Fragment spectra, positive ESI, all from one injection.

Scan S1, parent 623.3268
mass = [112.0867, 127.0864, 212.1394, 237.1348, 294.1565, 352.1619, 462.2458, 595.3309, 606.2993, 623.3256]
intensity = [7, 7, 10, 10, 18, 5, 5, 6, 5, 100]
Composition C26H43N10O8+; not identified further. Class: Carboxylic acids and derivatives. Confidence 0.97. Elutes at 122 s.

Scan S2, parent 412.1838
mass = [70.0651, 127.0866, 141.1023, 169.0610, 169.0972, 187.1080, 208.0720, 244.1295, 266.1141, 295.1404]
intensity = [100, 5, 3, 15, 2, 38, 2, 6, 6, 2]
Peaks explained: 187.1080 C8H15N2O3+, 169.0610 C7H9N2O3+, 70.0651 C4H8N+. C17H26N5O7+; most likely C17H25N5O7 as [M+H]+. No structure assigned. Class: Polypeptides. Confidence 0.91. Elutes at 108 s.
Possible structures for C17H25N5O7 [M+H]+ (probability): CC(NC(=O)C1CCCN1C(=O)CNC(=O)C1CCC(=O)N1)C(=O)NCC(=O)O (in silico), p=22%; other, p=78%

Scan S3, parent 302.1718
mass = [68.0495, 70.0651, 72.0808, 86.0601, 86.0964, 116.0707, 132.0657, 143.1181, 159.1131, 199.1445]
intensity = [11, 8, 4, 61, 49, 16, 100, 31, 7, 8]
Fragment formulas: 143.1181 C7H15N2O+, 132.0657 C5H10NO3+, 116.0707 C5H10NO2+, 86.0964 C5H12N+, 86.0601 C4H8NO+, 68.0495 C4H6N+. C13H24N3O5+; most likely C13H23N3O5 as [M+H]+. No structure assigned. Class: Carboxylic acids and derivatives. Confidence 0.97. Elutes at 113 s.
Possible structures for C13H23N3O5 [M+H]+ (probability): CC(C)CC(NC(=O)CN)C(=O)N1CC(O)CC1C(=O)O, p=27%; CCC(C)C(NC(=O)CN)C(=O)N1CC(O)CC1C(=O)O (in silico), p=6%; other, p=67%

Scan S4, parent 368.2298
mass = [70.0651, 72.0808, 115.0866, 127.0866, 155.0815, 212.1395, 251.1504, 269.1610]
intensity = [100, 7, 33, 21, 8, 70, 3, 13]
C17H30N5O4+; most likely C17H29N5O4 as [M+H]+. No structure assigned. Class: Polypeptides. Confidence 0.99. Elutes at 117 s.
Possible structures for C17H29N5O4 [M+H]+ (probability): CC(C)C(N)C(=O)NCC(=O)N1CCCC1C(=O)N1CCCC1C(N)=O (in silico), p=17%; other, p=83%

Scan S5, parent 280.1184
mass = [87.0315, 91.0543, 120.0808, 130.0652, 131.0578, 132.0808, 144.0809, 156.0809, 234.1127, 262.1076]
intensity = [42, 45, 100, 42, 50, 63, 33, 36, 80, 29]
Composition C14H18NO5+; not identified further. Confidence 1.00. Elutes at 118 s.

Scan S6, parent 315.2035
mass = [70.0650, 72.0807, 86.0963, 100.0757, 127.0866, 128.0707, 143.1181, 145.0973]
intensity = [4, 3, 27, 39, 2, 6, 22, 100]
C14H27N4O4+; most likely C14H26N4O4 as [M+H]+. No structure assigned. Class: Carboxylic acids and derivatives. Confidence 0.97. Elutes at 122 s.

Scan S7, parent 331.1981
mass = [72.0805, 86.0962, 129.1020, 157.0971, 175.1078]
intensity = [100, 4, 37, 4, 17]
C14H27N4O5+; most likely C14H26N4O5 as [M+H]+. No structure assigned. Confidence 0.99. Elutes at 123 s.

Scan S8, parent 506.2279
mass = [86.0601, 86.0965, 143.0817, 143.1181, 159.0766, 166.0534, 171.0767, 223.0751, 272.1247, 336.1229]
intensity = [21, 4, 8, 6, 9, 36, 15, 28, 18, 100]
C20H36N5O8S+; most likely C20H35N5O8S as [M+H]+. No structure assigned. Confidence 0.99. Elutes at 124 s.

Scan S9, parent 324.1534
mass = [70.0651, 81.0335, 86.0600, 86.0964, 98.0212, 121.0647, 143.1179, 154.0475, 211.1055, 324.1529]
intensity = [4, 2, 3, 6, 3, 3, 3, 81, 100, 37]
C13H23N3NaO5+; most likely C13H23N3O5 as [M+Na]+. No structure assigned. Class: Carboxylic acids and derivatives. Confidence 0.97. Elutes at 125 s.
Possible structures for C13H23N3O5 [M+Na]+ (probability): CC(C)CC(NC(=O)CN)C(=O)N1CC(O)CC1C(=O)O, p=14%; CCC(C)C(NC(=O)CN)C(=O)N1CC(O)CC1C(=O)O (in silico), p=5%; other, p=81%

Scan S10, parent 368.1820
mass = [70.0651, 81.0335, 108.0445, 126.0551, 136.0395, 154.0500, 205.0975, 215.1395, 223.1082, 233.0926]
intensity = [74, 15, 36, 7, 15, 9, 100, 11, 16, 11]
Fragments: 223.1082 C11H15N2O3+, 205.0975 C11H13N2O2+, 136.0395 C7H6NO2+, 108.0445 C6H6NO+, 81.0335 C5H5O+, 70.0651 C4H8N+. C17H26N3O6+; most likely C17H25N3O6 as [M+H]+. No structure assigned. Confidence 0.84. Elutes at 113 s.

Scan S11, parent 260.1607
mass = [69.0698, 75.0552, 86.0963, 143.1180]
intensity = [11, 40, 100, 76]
C11H22N3O4+; most likely C11H21N3O4 as [M+H]+. No structure assigned. Confidence 0.98. Elutes at 114 s.
Possible structures for C11H21N3O4 [M+H]+ (probability): Gly-Ile-Ala, CCC(C)C(NC(=O)CN)C(=O)NC(C)C(=O)O, p=22%; Gly-Leu-Ala, CC(C)CC(NC(=O)CN)C(=O)NC(C)C(=O)O, p=6%; Gly-Ala-Ile, CCC(C)C(NC(=O)C(C)NC(=O)CN)C(=O)O, p=5%; other, p=67%

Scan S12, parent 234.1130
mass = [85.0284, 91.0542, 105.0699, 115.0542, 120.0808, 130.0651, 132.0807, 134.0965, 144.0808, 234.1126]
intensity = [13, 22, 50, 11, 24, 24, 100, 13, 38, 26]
Composition C13H16NO3+; not identified further. Confidence 1.00. Elutes at 119 s.

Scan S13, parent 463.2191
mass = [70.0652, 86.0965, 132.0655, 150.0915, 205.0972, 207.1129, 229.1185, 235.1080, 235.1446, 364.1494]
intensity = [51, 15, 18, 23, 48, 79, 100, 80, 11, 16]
Main product ions: 235.1080 C12H15N2O3+, 229.1185 C10H17N2O4+, 207.1129 C11H15N2O2+, 205.0972 C11H13N2O2+, 150.0915 C9H12NO+, 70.0652 C4H8N+. Composition C22H31N4O7+; not identified further. Confidence 0.93. Elutes at 112 s.

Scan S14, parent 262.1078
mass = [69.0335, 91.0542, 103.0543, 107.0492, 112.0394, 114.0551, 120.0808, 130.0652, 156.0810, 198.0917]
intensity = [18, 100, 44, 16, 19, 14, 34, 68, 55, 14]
Fragment formulas: 156.0810 C11H10N+, 130.0652 C9H8N+, 91.0542 C7H7+. Composition C14H16NO4+; not identified further. Confidence 0.99. Elutes at 119 s.

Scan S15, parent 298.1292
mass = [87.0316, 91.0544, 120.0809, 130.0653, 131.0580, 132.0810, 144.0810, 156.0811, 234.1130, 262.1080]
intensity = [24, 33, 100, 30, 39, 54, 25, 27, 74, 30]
Peaks explained: 262.1080 C14H16NO4+, 234.1130 C13H16NO3+, 132.0810 C9H10N+, 130.0653 C9H8N+, 120.0809 C8H10N+, 91.0544 C7H7+. C14H20NO6+; most likely C14H19NO6 as [M+H]+. No structure assigned. Class: Carboxylic acids and derivatives. Confidence 0.97. Elutes at 119 s.
Possible structures for C14H19NO6 [M+H]+ (probability): O=C(O)C(Cc1ccccc1)NCC1(O)OCC(O)C1O, p=28%; O=CC(NC(Cc1ccccc1)C(=O)O)C(O)C(O)CO (in silico), p=5%; O=C(O)C(Cc1ccccc1)N=CC(O)C(O)C(O)CO (in silico), p=3%; other, p=64%

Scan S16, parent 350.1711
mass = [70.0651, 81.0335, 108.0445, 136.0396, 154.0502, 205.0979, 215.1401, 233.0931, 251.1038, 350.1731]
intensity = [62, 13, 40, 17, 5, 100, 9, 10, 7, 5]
Composition C17H24N3O5+; not identified further. Class: Carboxylic acids and derivatives. Confidence 0.99. Elutes at 112 s.

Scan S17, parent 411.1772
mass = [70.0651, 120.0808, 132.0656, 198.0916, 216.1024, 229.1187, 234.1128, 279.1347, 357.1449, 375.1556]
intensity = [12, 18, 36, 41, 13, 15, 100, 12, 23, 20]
Main product ions: 234.1128 C13H16NO3+, 198.0916 C13H12NO+. C19H27N2O8+; most likely C19H26N2O8 as [M+H]+. No structure assigned. Class: Carboxylic acids and derivatives. Confidence 0.94. Elutes at 129 s.

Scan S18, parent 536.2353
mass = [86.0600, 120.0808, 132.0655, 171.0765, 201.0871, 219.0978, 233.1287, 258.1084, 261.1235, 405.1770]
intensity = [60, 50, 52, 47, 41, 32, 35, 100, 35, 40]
C24H34N5O9+; most likely C24H33N5O9 as [M+H]+. No structure assigned. Class: Carboxylic acids and derivatives. Confidence 1.00. Elutes at 125 s.
Possible structures for C24H33N5O9 [M+H]+ (probability): NC(Cc1ccccc1)C(=O)N1CC(O)CC1C(=O)NCC(=O)NC(CO)C(=O)N1CC(O)CC1C(=O)O (in silico), p=18%; other, p=82%

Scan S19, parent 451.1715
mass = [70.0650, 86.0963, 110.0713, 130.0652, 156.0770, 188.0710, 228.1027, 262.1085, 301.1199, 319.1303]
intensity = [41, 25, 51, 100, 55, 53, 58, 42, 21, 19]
Composition C21H27N2O9+; not identified further. Another ion of the same compound would help confirm this. Confidence 0.96. Elutes at 125 s.

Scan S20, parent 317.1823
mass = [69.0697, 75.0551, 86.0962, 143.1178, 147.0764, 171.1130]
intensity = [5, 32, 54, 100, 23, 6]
C13H25N4O5+; most likely C13H24N4O5 as [M+H]+. No structure assigned. Class: Polypeptides. Confidence 0.99. Elutes at 109 s.

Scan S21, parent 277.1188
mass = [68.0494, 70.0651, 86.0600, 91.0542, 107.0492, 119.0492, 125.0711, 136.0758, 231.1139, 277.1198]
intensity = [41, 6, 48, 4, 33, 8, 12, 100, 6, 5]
Main product ions: 136.0758 C8H10NO+, 86.0600 C4H8NO+. Composition C14H17N2O4+; not identified further. Class: Carboxylic acids and derivatives. Confidence 1.00. Elutes at 125 s.

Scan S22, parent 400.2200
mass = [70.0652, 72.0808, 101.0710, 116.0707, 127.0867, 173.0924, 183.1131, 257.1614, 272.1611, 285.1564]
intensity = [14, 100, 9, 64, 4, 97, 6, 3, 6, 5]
Fragments: 173.0924 C7H13N2O3+, 116.0707 C5H10NO2+, 72.0808 C4H10N+, 70.0652 C4H8N+. Composition C17H30N5O6+; not identified further. Class: Polypeptides. Possibly formed in the source. Confidence 0.93. Elutes at 128 s.

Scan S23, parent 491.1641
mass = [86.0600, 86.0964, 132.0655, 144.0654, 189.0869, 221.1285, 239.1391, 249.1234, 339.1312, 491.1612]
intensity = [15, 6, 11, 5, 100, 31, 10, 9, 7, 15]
C21H28N2NaO10+; most likely C21H28N2O10 as [M+Na]+. No structure assigned. Another ion of the same compound would help confirm this. Confidence 0.92. Elutes at 111 s.

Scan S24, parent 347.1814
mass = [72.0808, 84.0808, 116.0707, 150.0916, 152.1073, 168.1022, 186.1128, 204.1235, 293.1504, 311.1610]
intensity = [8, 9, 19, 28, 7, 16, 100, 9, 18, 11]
Main product ions: 311.1610 C15H23N2O5+, 293.1504 C15H21N2O4+, 186.1128 C9H16NO3+, 168.1022 C9H14NO2+, 150.0916 C9H12NO+, 116.0707 C5H10NO2+. C15H27N2O7+; most likely C15H26N2O7 as [M+H]+. No structure assigned. Class: Carboxylic acids and derivatives. Confidence 0.75. Elutes at 112 s.

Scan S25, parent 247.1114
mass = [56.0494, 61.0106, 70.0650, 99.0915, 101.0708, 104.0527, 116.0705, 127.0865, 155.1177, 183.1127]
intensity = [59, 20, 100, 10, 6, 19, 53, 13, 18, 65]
Peaks explained: 183.1127 C9H15N2O2+, 116.0705 C5H10NO2+, 70.0650 C4H8N+, 56.0494 C3H6N+. C10H19N2O3S+; most likely C10H18N2O3S as [M+H]+. No structure assigned. Class: Carboxylic acids and derivatives. Confidence 0.97. Elutes at 117 s.

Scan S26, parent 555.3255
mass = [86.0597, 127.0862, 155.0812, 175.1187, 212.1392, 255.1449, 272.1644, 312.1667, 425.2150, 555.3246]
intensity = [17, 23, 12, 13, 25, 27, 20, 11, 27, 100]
Peaks explained: 425.2150 C18H29N6O6+, 212.1392 C10H18N3O2+, 127.0862 C6H11N2O+. C24H43N8O7+; most likely C24H42N8O7 as [M+H]+. No structure assigned. Class: Polypeptides. Confidence 0.95. Elutes at 107 s.

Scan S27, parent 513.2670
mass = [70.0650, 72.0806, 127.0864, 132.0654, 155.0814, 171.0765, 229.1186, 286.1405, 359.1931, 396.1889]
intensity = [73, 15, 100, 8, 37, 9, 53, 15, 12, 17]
C22H37N6O8+; most likely C22H36N6O8 as [M+H]+. No structure assigned. Confidence 0.95. Elutes at 120 s.

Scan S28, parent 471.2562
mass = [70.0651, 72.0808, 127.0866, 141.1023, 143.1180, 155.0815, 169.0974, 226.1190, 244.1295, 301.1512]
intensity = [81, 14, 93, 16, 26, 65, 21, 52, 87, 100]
C20H35N6O7+; most likely C20H34N6O7 as [M+H]+. No structure assigned. Class: Polypeptides. Confidence 0.92. Elutes at 117 s.
Possible structures for C20H34N6O7 [M+H]+ (probability): CC(N)C(=O)NC(C(=O)NCC(=O)N1CCCC1C(=O)NC(C)C(=O)NCC(=O)O)C(C)C (in silico), p=11%; other, p=89%

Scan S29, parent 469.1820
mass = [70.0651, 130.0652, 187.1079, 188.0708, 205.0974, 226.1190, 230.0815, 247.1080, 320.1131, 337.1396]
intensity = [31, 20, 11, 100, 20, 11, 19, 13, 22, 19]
C21H29N2O10+; most likely C21H28N2O10 as [M+H]+. No structure assigned. Confidence 0.98. Elutes at 112 s.

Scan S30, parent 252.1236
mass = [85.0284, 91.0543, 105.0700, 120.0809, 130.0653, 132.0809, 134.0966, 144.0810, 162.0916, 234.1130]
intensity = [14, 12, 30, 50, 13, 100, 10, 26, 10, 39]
Assigned ions: 132.0809 C9H10N+, 120.0809 C8H10N+. Composition C13H18NO4+; not identified further. Confidence 1.00. Elutes at 118 s.

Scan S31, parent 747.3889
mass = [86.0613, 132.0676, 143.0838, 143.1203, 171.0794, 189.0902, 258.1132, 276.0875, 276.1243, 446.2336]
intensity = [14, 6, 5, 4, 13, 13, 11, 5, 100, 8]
Unknown. Elutes at 119 s.

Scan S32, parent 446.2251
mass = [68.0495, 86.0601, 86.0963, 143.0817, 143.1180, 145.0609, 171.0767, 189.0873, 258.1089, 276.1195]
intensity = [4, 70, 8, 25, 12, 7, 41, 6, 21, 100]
C18H32N5O8+; most likely C18H31N5O8 as [M+H]+. No structure assigned. Confidence 0.99. Elutes at 118 s.
Possible structures for C18H31N5O8 [M+H]+ (probability): CC(C)CC(NC(=O)CN)C(=O)N1CC(O)CC1C(=O)NCC(=O)NC(CO)C(=O)O (in silico), p=7%; CCC(C)C(NC(=O)CN)C(=O)N1CC(O)CC1C(=O)NCC(=O)NC(CO)C(=O)O (in silico), p=4%; other, p=89%

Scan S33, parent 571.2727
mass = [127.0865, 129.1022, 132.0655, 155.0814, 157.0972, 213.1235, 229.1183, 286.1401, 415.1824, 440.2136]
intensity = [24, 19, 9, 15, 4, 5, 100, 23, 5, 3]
Fragments: 286.1401 C12H20N3O5+, 229.1183 C10H17N2O4+, 129.1022 C6H13N2O+, 127.0865 C6H11N2O+. C24H39N6O10+; most likely C24H38N6O10 as [M+H]+. No structure assigned. Class: Polypeptides. Confidence 0.97. Elutes at 116 s.

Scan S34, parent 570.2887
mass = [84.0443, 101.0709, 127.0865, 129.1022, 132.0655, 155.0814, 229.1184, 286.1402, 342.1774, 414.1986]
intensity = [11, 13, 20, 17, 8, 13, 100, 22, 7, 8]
Fragments: 229.1184 C10H17N2O4+, 129.1022 C6H13N2O+, 127.0865 C6H11N2O+. C24H40N7O9+; most likely C24H39N7O9 as [M+H]+. No structure assigned. Class: Polypeptides. Confidence 0.99. Elutes at 110 s.

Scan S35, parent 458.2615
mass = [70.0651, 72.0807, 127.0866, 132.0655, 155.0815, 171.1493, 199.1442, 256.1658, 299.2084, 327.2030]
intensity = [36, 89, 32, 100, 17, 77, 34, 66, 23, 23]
C20H36N5O7+; most likely C20H35N5O7 as [M+H]+. No structure assigned. Class: Carboxylic acids and derivatives. Confidence 0.99. Elutes at 111 s.

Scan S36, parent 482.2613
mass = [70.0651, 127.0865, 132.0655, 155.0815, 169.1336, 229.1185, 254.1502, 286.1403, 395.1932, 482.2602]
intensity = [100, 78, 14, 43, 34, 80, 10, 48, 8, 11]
Assigned ions: 229.1185 C10H17N2O4+, 70.0651 C4H8N+. C22H36N5O7+; most likely C22H35N5O7 as [M+H]+. No structure assigned. Class: Polypeptides. Confidence 1.00. Elutes at 119 s.
Possible structures for C22H35N5O7 [M+H]+ (probability): CC(C)C(NC(=O)C1CCCN1)C(=O)NCC(=O)N1CCCC1C(=O)N1CC(O)CC1C(=O)O (in silico), p=20%; other, p=80%

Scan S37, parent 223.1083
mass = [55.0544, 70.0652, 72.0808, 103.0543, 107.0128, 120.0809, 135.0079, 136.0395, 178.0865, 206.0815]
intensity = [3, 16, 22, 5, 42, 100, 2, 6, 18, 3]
Best ion formula, uncertain: C11H15N2O3+. Confidence 0.67. Elutes at 121 s.

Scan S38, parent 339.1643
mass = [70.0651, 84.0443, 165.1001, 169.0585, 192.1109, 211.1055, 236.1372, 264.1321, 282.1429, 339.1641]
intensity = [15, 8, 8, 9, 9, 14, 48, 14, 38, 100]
C13H24N4NaO5+; most likely C13H24N4O5 as [M+Na]+. No structure assigned. Class: Polypeptides. Confidence 0.99. Elutes at 107 s.

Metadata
Sample origin: Burkholderia
Acquired on: Orbitrap ID-X
Study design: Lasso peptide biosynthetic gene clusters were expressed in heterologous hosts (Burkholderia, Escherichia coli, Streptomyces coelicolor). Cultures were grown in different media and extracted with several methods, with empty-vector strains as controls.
Medium: 2S4G
Method: Orbitrap ID-X LC-MS/MS
Extract: butanol
Project: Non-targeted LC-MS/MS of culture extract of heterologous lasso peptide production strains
